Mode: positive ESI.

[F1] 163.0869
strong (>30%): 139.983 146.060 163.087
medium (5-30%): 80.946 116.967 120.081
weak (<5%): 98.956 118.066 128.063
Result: The ion is C9H11N2O+. Retention time: 124 s.
Fragment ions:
  m/z 163.087 C9H11N2O+ precursor
  m/z 146.060 C9H8NO+ (NH3 lost)
  m/z 120.081 C8H10N+ (HNCO lost)
  m/z 118.066 C8H8N+ (CH3NO lost)

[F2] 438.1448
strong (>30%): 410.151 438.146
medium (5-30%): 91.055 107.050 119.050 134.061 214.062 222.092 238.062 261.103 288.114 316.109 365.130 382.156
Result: Likely formula C26H19N3O4 ([M+H]+, ion C26H20N3O4+). Retention time: 165 s.
Candidates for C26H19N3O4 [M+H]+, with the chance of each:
  O=C1C(=Cc2ccc(O)cc2)N=C2C(Cc3cccc(O)c3)=NC(c3ccc(O)cc3)=CN12 (in silico): 0.06
  O=C1C(=Cc2ccc(O)c(O)c2)N=C2C(Cc3ccccc3)=NC(c3ccc(O)cc3)=CN12 (in silico): 0.06
  something else: 0.88
Fragment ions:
  m/z 438.146 C26H20N3O4+ precursor
  m/z 410.151 C25H20N3O3+ (CO lost)
  m/z 382.156 C24H20N3O2+ (C2O2 lost)
  m/z 365.130 C24H17N2O2+ (C2H3NO2 lost)
  m/z 316.109 C19H14N3O2+
  m/z 288.114 C18H14N3O+
  m/z 238.062 C13H8N3O2+
  m/z 222.092 C15H12NO+
  m/z 214.062 C11H8N3O2+
  m/z 134.061 C8H8NO+
  m/z 119.050 C8H7O+
  m/z 107.050 C7H7O+
  m/z 91.055 C7H7+

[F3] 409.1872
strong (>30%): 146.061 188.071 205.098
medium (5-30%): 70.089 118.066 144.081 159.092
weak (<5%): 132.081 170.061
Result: The ion is C22H25N4O4+. Class: Indoles and derivatives. Retention time: 74 s.
Candidates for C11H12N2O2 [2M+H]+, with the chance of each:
  Tryptophan, NC(Cc1c[nH]c2ccccc12)C(=O)O: 0.30
  something else: 0.70
Fragment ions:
  m/z 205.098 C11H13N2O2+
  m/z 188.071 C11H10NO2+
  m/z 159.092 C10H11N2+
  m/z 146.061 C9H8NO+
  m/z 144.081 C10H10N+
  m/z 118.066 C8H8N+

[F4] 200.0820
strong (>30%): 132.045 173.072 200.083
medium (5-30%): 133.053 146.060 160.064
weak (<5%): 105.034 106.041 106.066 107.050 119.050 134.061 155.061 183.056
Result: The ion is C11H10N3O+. May be an in-source fragment. Retention time: 158 s.
Fragment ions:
  m/z 200.083 C11H10N3O+ precursor
  m/z 183.056 C11H7N2O+ (NH3 lost)
  m/z 173.072 C10H9N2O+ (HCN lost)
  m/z 160.064 C9H8N2O+•
  m/z 155.061 C10H7N2+ (CH3NO lost)
  m/z 146.060 C9H8NO+ (C2H2N2 lost)
  m/z 134.061 C8H8NO+ (C3H2N2 lost)
  m/z 133.053 C8H7NO+•
  m/z 132.045 C8H6NO+ (C3H4N2 lost)
  m/z 119.050 C8H7O+ (C3H3N3 lost)
  m/z 107.050 C7H7O+ (C4H3N3 lost)
  m/z 106.066 C7H8N+ (C4H2N2O lost)
  m/z 106.041 C5H4N3+ (C6H6O lost)
  m/z 105.034 C7H5O+ (C4H5N3 lost)

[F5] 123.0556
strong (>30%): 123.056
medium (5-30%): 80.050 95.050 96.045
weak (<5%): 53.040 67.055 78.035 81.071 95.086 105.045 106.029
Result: The ion is C6H7N2O+. Class: Pyridines and derivatives. Retention time: 35 s.
Fragment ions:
  m/z 123.056 C6H7N2O+ precursor
  m/z 106.029 C6H4NO+ (NH3 lost)
  m/z 105.045 C6H5N2+ (H2O lost)
  m/z 96.045 C5H6NO+ (HCN lost)
  m/z 80.050 C5H6N+ (HNCO lost)
  m/z 67.055 C5H7+ (CN2O lost)
  m/z 53.040 C4H5+ (C2H2N2O lost)

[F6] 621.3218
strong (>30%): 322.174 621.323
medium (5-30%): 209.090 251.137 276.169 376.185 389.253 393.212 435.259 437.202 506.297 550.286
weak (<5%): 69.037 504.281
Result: Likely formula C27H46N6O9 ([M+Na]+, ion C27H46N6NaO9+). Class: Polypeptides. Retention time: 140 s.
Fragment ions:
  m/z 621.323 C27H46N6NaO9+ precursor
  m/z 506.297 C23H41N5NaO6+
  m/z 504.281 C23H39N5NaO6+
  m/z 376.185 C14H26N5O7+
  m/z 322.174 C11H24N5O6+

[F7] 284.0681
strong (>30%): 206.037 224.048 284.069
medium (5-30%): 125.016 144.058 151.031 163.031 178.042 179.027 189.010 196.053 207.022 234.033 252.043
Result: The ion is C17H11NNaO2+. Another ion of the same compound would help confirm this. Retention time: 151 s.
Fragment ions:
  m/z 284.069 C17H11NNaO2+ precursor
  m/z 196.053 C13H8O2+•
  m/z 144.058 C10H8O+•

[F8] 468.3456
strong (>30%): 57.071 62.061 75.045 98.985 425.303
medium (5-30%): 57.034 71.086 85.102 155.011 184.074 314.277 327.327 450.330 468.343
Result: The ion is C23H51NO6P+. Class: Glycerophospholipids. May be an in-source fragment. Retention time: 183 s.
Fragment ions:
  m/z 468.343 C23H51NO6P+ precursor
  m/z 327.327 C21H43O2+
  m/z 184.074 C5H15NO4P+
  m/z 155.011 C3H8O5P+
  m/z 98.985 H4O4P+
  m/z 85.102 C6H13+
  m/z 75.045 C3H7O2+
  m/z 71.086 C5H11+
  m/z 62.061 C2H8NO+
  m/z 57.071 C4H9+
  m/z 57.034 C3H5O+

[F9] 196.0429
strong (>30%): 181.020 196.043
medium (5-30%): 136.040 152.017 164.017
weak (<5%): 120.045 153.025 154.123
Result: Likely formula C9H9NO2S ([M+H]+, ion C9H10NO2S+). Retention time: 155 s.
Fragment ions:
  m/z 196.043 C9H10NO2S+ precursor
  m/z 181.020 C8H7NO2S+•
  m/z 164.017 C8H6NOS+ (CH4O lost)
  m/z 152.017 C7H6NOS+ (C2H4O lost)
  m/z 136.040 C7H6NO2+ (C2H4S lost)
  m/z 120.045 C7H6NO+ (C2H4OS lost)

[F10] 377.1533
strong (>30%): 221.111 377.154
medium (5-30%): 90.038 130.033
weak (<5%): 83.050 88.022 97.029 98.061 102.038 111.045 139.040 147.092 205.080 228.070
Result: Best ion formula, uncertain: C19H25N2O4S+. Retention time: 144 s.
Fragment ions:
  m/z 377.154 C19H25N2O4S+ precursor
  m/z 221.111 C12H17N2S+
  m/z 205.080 C11H13N2S+
  m/z 147.092 C9H11N2+
  m/z 139.040 C7H7O3+
  m/z 130.033 C5H8NOS+
  m/z 111.045 C6H7O2+
  m/z 102.038 C4H8NS+
  m/z 98.061 C5H8NO+
  m/z 97.029 C5H5O2+
  m/z 90.038 C3H8NS+
  m/z 88.022 C3H6NS+
  m/z 83.050 C5H7O+

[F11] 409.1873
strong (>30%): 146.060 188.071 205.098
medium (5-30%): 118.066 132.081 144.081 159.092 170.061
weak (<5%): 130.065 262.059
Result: The ion is C22H25N4O4+. Class: Indoles and derivatives. Retention time: 41 s.
Candidates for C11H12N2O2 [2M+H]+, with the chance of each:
  Tryptophan, NC(Cc1c[nH]c2ccccc12)C(=O)O: 0.30
  something else: 0.70
Fragment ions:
  m/z 205.098 C11H13N2O2+
  m/z 188.071 C11H10NO2+
  m/z 170.061 C11H8NO+
  m/z 159.092 C10H11N2+
  m/z 146.060 C9H8NO+
  m/z 144.081 C10H10N+
  m/z 132.081 C9H10N+
  m/z 130.065 C9H8N+
  m/z 118.066 C8H8N+

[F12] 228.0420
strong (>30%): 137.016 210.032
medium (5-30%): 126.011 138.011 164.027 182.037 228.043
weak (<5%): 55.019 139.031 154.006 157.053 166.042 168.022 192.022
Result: Likely formula C10H10ClNO3 ([M+H]+, ion C10H11ClNO3+). Retention time: 150 s.
Candidates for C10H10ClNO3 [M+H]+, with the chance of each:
  4-(4-chlorophenyl)-4-hydroxyiminobutanoic acid, O=C(O)CCC(=NO)c1ccc(Cl)cc1: 0.30
  4-(4-chloroanilino)-4-oxobutanoic acid, O=C(O)CCC(=O)Nc1ccc(Cl)cc1: 0.04
  something else: 0.66
Fragment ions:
  m/z 228.043 C10H11ClNO3+ precursor
  m/z 210.032 C10H9ClNO2+ (H2O lost)
  m/z 182.037 C9H9ClNO+ (CH2O2 lost)
  m/z 166.042 C9H9ClN+ (CH2O3 lost)
  m/z 164.027 C9H7ClN+ (CH2O2 + H2O lost)
  m/z 154.006 C7H5ClNO+ (C3H6O2 lost)
  m/z 138.011 C7H5ClN+ (C3H6O3 lost)
  m/z 137.016 C8H6Cl+ (C2H5NO3 lost)
  m/z 126.011 C6H5ClN+
  m/z 55.019 C3H3O+

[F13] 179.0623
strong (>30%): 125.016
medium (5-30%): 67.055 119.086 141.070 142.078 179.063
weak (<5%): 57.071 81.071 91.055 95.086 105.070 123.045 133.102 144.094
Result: The ion is C11H12Cl+. May be an in-source fragment. Retention time: 155 s.
Fragment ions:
  m/z 179.063 C11H12Cl+ precursor
  m/z 125.016 C7H6Cl+ (C4H6 lost)
  m/z 119.086 C9H11+ (C2HCl lost)
  m/z 105.070 C8H9+ (C3H3Cl lost)
  m/z 91.055 C7H7+ (C4H5Cl lost)
  m/z 81.071 C6H9+ (C5H3Cl lost)
  m/z 67.055 C5H7+

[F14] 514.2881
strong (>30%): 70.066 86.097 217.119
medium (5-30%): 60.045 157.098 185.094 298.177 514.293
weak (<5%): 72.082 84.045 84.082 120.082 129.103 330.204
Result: Likely formula C23H39N5O8 ([M+H]+, ion C23H40N5O8+). Class: Polypeptides. Retention time: 134 s.
Fragment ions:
  m/z 514.293 C23H40N5O8+ precursor
  m/z 330.204 C15H28N3O5+
  m/z 298.177 C14H24N3O4+
  m/z 217.119 C9H17N2O4+
  m/z 185.094 C8H13N2O3+
  m/z 157.098 C7H13N2O2+
  m/z 86.097 C5H12N+
  m/z 84.082 C5H10N+
  m/z 70.066 C4H8N+
  m/z 60.045 C2H6NO+

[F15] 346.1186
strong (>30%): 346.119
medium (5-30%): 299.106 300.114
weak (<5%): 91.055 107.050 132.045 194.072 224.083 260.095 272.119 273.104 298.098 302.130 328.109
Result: Likely formula C20H15N3O3 ([M+H]+, ion C20H16N3O3+). Retention time: 156 s.
Fragment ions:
  m/z 346.119 C20H16N3O3+ precursor
  m/z 302.130 C19H16N3O+ (CO2 lost)
  m/z 300.114 C19H14N3O+ (CH2O2 lost)
  m/z 299.106 C19H13N3O+•
  m/z 298.098 C19H12N3O+ (CH4O2 lost)
  m/z 273.104 C18H13N2O+ (C2H3NO2 lost)
  m/z 132.045 C8H6NO+
  m/z 91.055 C7H7+

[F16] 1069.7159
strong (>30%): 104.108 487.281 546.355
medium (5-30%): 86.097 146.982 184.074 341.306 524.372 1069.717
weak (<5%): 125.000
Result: The ion is C52H108N2NaO14P2+. Class: Glycerophospholipids. Retention time: 182 s.
Fragment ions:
  m/z 1069.717 C52H108N2NaO14P2+ precursor
  m/z 146.982 C2H5NaO4P+
  m/z 104.108 C5H14NO+
  m/z 86.097 C5H12N+

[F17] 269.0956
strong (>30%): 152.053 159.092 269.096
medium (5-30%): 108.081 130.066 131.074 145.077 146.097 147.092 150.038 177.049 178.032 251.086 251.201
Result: Likely formula C12H16N2O3S ([M+H]+, ion C12H17N2O3S+). Retention time: 130 s.
Candidates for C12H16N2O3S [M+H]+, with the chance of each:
  Cc1cccc(CO)c1NC1=NCCCS1(=O)=O (in silico): 0.20
  something else: 0.80
Fragment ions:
  m/z 269.096 C12H17N2O3S+ precursor
  m/z 251.086 C12H15N2O2S+ (H2O lost)
  m/z 177.049 C9H9N2S+ (C3H8O3 lost)
  m/z 159.092 C10H11N2+
  m/z 152.053 C8H10NS+
  m/z 150.038 C8H8NS+
  m/z 147.092 C9H11N2+
  m/z 146.097 C10H12N+
  m/z 145.077 C9H9N2+
  m/z 131.074 C9H9N+•
  m/z 130.066 C9H8N+
  m/z 108.081 C7H10N+

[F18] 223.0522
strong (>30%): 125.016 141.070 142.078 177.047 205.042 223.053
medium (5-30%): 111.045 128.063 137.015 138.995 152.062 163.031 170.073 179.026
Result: The ion is C12H12ClO2+. Retention time: 90 s.
Fragment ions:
  m/z 223.053 C12H12ClO2+ precursor
  m/z 205.042 C12H10ClO+ (H2O lost)
  m/z 179.026 C10H8ClO+ (C2H4O lost)
  m/z 177.047 C11H10Cl+ (CH2O2 lost)
  m/z 170.073 C12H10O+•
  m/z 163.031 C10H8Cl+ (C2H4O2 lost)
  m/z 152.062 C12H8+•
  m/z 142.078 C11H10+•
  m/z 141.070 C11H9+ (CH3ClO2 lost)
  m/z 138.995 C7H4ClO+ (C5H8O lost)
  m/z 137.015 C8H6Cl+ (C4H6O2 lost)
  m/z 128.063 C10H8+•
  m/z 125.016 C7H6Cl+ (C5H6O2 lost)
  m/z 111.045 C6H7O2+

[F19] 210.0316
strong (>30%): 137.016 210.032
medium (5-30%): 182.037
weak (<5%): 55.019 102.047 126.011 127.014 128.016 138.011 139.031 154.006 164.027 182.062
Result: The ion is C10H9ClNO2+. Retention time: 149 s.
Fragment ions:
  m/z 210.032 C10H9ClNO2+ precursor
  m/z 182.037 C9H9ClNO+ (CO lost)
  m/z 164.027 C9H7ClN+ (CH2O2 lost)
  m/z 154.006 C7H5ClNO+ (C3H4O lost)
  m/z 138.011 C7H5ClN+ (C3H4O2 lost)
  m/z 137.016 C8H6Cl+ (C2H3NO2 lost)
  m/z 126.011 C6H5ClN+ (C4H4O2 lost)
  m/z 55.019 C3H3O+

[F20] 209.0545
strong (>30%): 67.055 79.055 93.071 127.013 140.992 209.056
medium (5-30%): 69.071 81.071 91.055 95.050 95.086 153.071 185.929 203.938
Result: Level 4: C9H12ClF2O+. Retention time: 116 s.
Fragment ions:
  m/z 209.056 C9H12ClF2O+ precursor
  m/z 140.992 C4H4ClF2O+ (C5H8 lost)
  m/z 127.013 C4H6ClF2+ (C5H6O lost)
  m/z 95.086 C7H11+
  m/z 95.050 C6H7O+
  m/z 93.071 C7H9+
  m/z 91.055 C7H7+
  m/z 81.071 C6H9+
  m/z 69.071 C5H9+
  m/z 67.055 C5H7+

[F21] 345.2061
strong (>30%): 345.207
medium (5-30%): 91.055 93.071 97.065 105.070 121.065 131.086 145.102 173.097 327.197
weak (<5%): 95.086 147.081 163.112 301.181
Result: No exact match. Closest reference: Cortisone, CC12CCC(=O)C=C1CCC1C2C(=O)CC2(C)C1CCC2(O)C(=O)CO ([M+H]+ 361.2010), shifted by -15.9949 (-O). That gives C21H28O4 ([M+H]+). The link is tentative. Retention time: 156 s.
Fragment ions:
  m/z 345.207 C21H29O4+ precursor
  m/z 173.097 C12H13O+
  m/z 163.112 C11H15O+
  m/z 147.081 C10H11O+
  m/z 145.102 C11H13+
  m/z 131.086 C10H11+
  m/z 121.065 C8H9O+
  m/z 105.070 C8H9+
  m/z 97.065 C6H9O+
  m/z 95.086 C7H11+
  m/z 93.071 C7H9+
  m/z 91.055 C7H7+

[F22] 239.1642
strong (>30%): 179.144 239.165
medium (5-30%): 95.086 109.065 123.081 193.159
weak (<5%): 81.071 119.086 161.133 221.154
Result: The ion is C14H23O3+. Retention time: 179 s.
Fragment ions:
  m/z 239.165 C14H23O3+ precursor
  m/z 193.159 C13H21O+ (CH2O2 lost)
  m/z 179.144 C12H19O+ (C2H4O2 lost)
  m/z 123.081 C8H11O+
  m/z 109.065 C7H9O+
  m/z 95.086 C7H11+

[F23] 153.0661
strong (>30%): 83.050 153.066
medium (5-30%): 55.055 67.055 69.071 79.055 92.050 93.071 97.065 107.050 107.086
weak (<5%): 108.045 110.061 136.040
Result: The ion is C7H9N2O2+. Retention time: 27 s.
Fragment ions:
  m/z 153.066 C7H9N2O2+ precursor
  m/z 136.040 C7H6NO2+ (NH3 lost)
  m/z 110.061 C6H8NO+ (HNCO lost)
  m/z 108.045 C6H6NO+ (CH3NO lost)
  m/z 97.065 C6H9O+ (CN2O lost)
  m/z 92.050 C6H6N+ (CH3NO2 lost)
  m/z 83.050 C5H7O+ (C2H2N2O lost)
  m/z 79.055 C6H7+ (CH2N2O2 lost)
  m/z 69.071 C5H9+ (C2N2O2 lost)
  m/z 67.055 C5H7+ (C2H2N2O2 lost)
  m/z 55.055 C4H7+ (C3H2N2O2 lost)

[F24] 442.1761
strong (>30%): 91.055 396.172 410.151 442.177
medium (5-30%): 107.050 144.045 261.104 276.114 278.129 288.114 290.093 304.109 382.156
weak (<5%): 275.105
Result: The ion is C26H24N3O4+. Retention time: 161 s.
Fragment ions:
  m/z 442.177 C26H24N3O4+ precursor
  m/z 410.151 C25H20N3O3+ (CH4O lost)
  m/z 396.172 C25H22N3O2+ (CH2O2 lost)
  m/z 382.156 C24H20N3O2+ (C2H4O2 lost)
  m/z 288.114 C18H14N3O+
  m/z 278.129 C17H16N3O+
  m/z 276.114 C17H14N3O+
  m/z 275.105 C14H15N2O4+
  m/z 261.104 C17H13N2O+
  m/z 144.045 C9H6NO+
  m/z 107.050 C7H7O+
  m/z 91.055 C7H7+

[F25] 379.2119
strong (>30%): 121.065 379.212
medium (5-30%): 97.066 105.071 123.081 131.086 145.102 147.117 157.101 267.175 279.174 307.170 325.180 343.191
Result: Likely formula C21H30O6 ([M+H]+, ion C21H31O6+). Class: Steroids and steroid derivatives. Retention time: 145 s.
Candidates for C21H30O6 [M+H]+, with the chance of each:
  CC12CCC(=O)C=C1CCC1C2C(O)CC2(C)C1CCC2(O)C(=O)C(O)O: 0.14
  18-hydroxycortisol, CC12CCC(=O)C=C1CCC1C2C(O)CC2(CO)C1CCC2(O)C(=O)CO: 0.08
  CC12CCC(=O)C=C1CC(O)C1C2C(O)CC2(C)C1CCC2(O)C(=O)CO: 0.05
  CC12CCC(=O)C=C1CCC1C2C(O)CC23COC(O)(CO)C2(O)CCC13: 0.05
  CC12CCC(=O)C=C1CCC1C2C(O)CC2(C)C(O)(C(=O)CO)CCC12O: 0.04
  something else: 0.64
Fragment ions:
  m/z 379.212 C21H31O6+ precursor
  m/z 307.170 C21H23O2+ (H8O4 lost)
  m/z 157.101 C12H13+
  m/z 147.117 C11H15+
  m/z 145.102 C11H13+
  m/z 131.086 C10H11+
  m/z 123.081 C8H11O+
  m/z 121.065 C8H9O+
  m/z 105.071 C8H9+
  m/z 97.066 C6H9O+

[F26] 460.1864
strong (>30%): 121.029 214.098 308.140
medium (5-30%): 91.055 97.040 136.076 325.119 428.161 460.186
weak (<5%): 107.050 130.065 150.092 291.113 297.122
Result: The ion is C26H26N3O5+. Retention time: 152 s.
Fragment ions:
  m/z 460.186 C26H26N3O5+ precursor
  m/z 325.119 C18H17N2O4+
  m/z 308.140 C18H18N3O2+
  m/z 291.113 C18H15N2O2+
  m/z 214.098 C12H12N3O+
  m/z 150.092 C9H12NO+
  m/z 136.076 C8H10NO+
  m/z 130.065 C9H8N+
  m/z 121.029 C7H5O2+
  m/z 107.050 C7H7O+
  m/z 97.040 C4H5N2O+
  m/z 91.055 C7H7+

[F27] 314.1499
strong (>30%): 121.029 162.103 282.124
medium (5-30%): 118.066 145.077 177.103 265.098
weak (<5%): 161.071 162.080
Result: The ion is C17H20N3O3+. Retention time: 137 s.
Fragment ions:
  m/z 177.103 C10H13N2O+
  m/z 162.103 C9H12N3+
  m/z 145.077 C9H9N2+
  m/z 121.029 C7H5O2+
  m/z 118.066 C8H8N+

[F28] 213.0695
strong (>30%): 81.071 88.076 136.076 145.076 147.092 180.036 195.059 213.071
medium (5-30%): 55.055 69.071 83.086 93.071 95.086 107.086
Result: Formula C9H12N2O2S ([M+H]+), rings plus double bonds: 5. No structure assigned. Retention time: 93 s.
Fragment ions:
  m/z 213.071 C9H13N2O2S+ precursor
  m/z 195.059 C9H11N2OS+ (H2O lost)
  m/z 180.036 C8H8N2OS+•
  m/z 147.092 C9H11N2+ (H2O2S lost)
  m/z 145.076 C9H9N2+ (H4O2S lost)
  m/z 136.076 C8H10NO+ (CH3NOS lost)
  m/z 107.086 C8H11+
  m/z 95.086 C7H11+
  m/z 93.071 C7H9+
  m/z 88.076 C4H10NO+
  m/z 83.086 C6H11+
  m/z 81.071 C6H9+
  m/z 69.071 C5H9+
  m/z 55.055 C4H7+

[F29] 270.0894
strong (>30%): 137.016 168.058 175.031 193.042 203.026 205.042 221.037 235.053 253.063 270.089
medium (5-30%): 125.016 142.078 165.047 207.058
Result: The ion is C13H17ClNO3+. Retention time: 126 s.
Fragment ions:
  m/z 270.089 C13H17ClNO3+ precursor
  m/z 253.063 C13H14ClO3+ (NH3 lost)
  m/z 235.053 C13H12ClO2+ (H2O + NH3 lost)
  m/z 221.037 C12H10ClO2+ (CH7NO lost)
  m/z 207.058 C12H12ClO+ (CH5NO2 lost)
  m/z 205.042 C12H10ClO+ (CH7NO2 lost)
  m/z 203.026 C12H8ClO+ (CH9NO2 lost)
  m/z 193.042 C11H10ClO+ (C2H7NO2 lost)
  m/z 175.031 C11H8Cl+ (C2H9NO3 lost)
  m/z 168.058 C9H11ClN+
  m/z 165.047 C10H10Cl+
  m/z 142.078 C11H10+•
  m/z 137.016 C8H6Cl+
  m/z 125.016 C7H6Cl+

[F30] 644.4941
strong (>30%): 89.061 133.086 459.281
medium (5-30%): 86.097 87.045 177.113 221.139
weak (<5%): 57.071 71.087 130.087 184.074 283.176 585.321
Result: The ion is C32H70NO11+. Class: Organooxygen compounds. Retention time: 185 s.
Fragment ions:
  m/z 459.281 C20H43O11+
  m/z 221.139 C10H21O5+
  m/z 177.113 C8H17O4+
  m/z 133.086 C6H13O3+
  m/z 89.061 C4H9O2+
  m/z 87.045 C4H7O2+
  m/z 57.071 C4H9+

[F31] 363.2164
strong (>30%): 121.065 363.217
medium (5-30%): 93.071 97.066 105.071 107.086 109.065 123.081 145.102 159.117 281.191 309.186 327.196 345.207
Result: Likely formula C21H30O5 ([M+H]+, ion C21H31O5+). Class: Steroids and steroid derivatives. Retention time: 154 s.
Candidates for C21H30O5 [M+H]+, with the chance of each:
  Hydrocortisone, CC12CCC(=O)C=C1CCC1C2C(O)CC2(C)C1CCC2(O)C(=O)CO: 0.13
  6-Hydroxycorticosterone, CC12CCC(=O)C=C1C(O)CC1C2C(O)CC2(C)C(C(=O)CO)CCC12: 0.07
  CC12CCC(=O)C=C1CCC1C2C(O)CC2(C=O)C(C(O)CO)CCC12: 0.06
  CC12CCC(=O)C=C1CCC1C2C(O)CC2(C)C(C(=O)C(O)O)CCC12: 0.05
  something else: 0.69
Fragment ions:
  m/z 363.217 C21H31O5+ precursor
  m/z 327.196 C21H27O3+ (2 H2O lost)
  m/z 309.186 C21H25O2+ (3 H2O lost)
  m/z 159.117 C12H15+
  m/z 145.102 C11H13+
  m/z 123.081 C8H11O+
  m/z 121.065 C8H9O+
  m/z 109.065 C7H9O+
  m/z 107.086 C8H11+
  m/z 105.071 C8H9+
  m/z 97.066 C6H9O+
  m/z 93.071 C7H9+

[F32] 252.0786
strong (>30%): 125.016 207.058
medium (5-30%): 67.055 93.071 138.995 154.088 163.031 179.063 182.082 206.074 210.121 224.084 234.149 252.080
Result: Likely formula C13H14ClNO2 ([M+H]+, ion C13H15ClNO2+). Class: Benzene and substituted derivatives. Retention time: 161 s.
Candidates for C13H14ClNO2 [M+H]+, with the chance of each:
  N-[(1S)-1-(2-chlorophenyl)-2-oxocyclohexyl]formamide, O=CNC1(c2ccccc2Cl)CCCCC1=O (in silico): 0.17
  something else: 0.83
Fragment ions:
  m/z 252.080 C13H15ClNO2+ precursor
  m/z 224.084 C12H15ClNO+ (CO lost)
  m/z 207.058 C12H12ClO+ (CH3NO lost)
  m/z 206.074 C12H13ClN+ (CH2O2 lost)
  m/z 179.063 C11H12Cl+ (C2H3NO2 lost)
  m/z 163.031 C10H8Cl+ (C3H7NO2 lost)
  m/z 154.088 C8H12NO2+ (C5H3Cl lost)
  m/z 138.995 C7H4ClO+
  m/z 125.016 C7H6Cl+
  m/z 93.071 C7H9+
  m/z 67.055 C5H7+

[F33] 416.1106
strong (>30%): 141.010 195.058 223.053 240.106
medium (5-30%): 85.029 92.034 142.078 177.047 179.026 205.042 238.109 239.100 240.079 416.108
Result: Unassigned. Retention time: 51 s.

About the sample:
Species: Mus musculus
Acquired on: Q Exactive Plus
Sample metadata: latitude and longitude as deposited: 35.19 N, 97.44 W; health: influenza; treatment: influenza A virus infection; method: C8 reverse phase, positive polarity, ddMS2, Q Exactive Plus; material: plasma; extract: methanol-water then dichloromethane-methanol
Project: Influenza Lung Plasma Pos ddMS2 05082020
